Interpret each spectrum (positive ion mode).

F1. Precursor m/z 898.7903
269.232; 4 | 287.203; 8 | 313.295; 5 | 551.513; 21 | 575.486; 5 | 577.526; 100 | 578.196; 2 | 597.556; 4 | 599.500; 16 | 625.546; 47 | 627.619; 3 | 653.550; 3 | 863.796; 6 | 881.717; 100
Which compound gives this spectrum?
Composition C57H104NO6+; not identified further. Likely class: Glycerolipids. Retention time: 1664 s.

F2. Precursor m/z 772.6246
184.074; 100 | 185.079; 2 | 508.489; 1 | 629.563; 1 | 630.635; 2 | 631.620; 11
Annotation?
[M+H]+ of PC O-36:2, C44H86NO7P (rule-based lipid annotation). Retention time: 1322 s.

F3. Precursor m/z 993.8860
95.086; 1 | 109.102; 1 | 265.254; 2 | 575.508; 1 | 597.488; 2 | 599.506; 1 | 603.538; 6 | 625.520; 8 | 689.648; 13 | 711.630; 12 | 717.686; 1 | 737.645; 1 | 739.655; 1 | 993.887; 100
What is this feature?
Tentative composition C63H118NaO6+. Retention time: 1805 s.

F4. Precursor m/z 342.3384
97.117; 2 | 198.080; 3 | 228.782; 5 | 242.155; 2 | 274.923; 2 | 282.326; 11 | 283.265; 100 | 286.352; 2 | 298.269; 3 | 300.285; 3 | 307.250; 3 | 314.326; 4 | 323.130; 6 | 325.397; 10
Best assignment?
Composition C21H44NO2+; not identified further. Retention time: 545 s.

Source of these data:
Sample origin: Homo sapiens
MS platform: LTQ Orbitrap Velos
Preparation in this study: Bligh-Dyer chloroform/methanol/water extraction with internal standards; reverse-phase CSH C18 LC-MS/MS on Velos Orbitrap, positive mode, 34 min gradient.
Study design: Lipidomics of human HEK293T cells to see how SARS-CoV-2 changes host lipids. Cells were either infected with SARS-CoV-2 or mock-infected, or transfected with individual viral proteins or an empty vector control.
Run details: strain: HEK293T; treatment: viral protein orf7a plasmid; material: cells; time: 48 h
Title: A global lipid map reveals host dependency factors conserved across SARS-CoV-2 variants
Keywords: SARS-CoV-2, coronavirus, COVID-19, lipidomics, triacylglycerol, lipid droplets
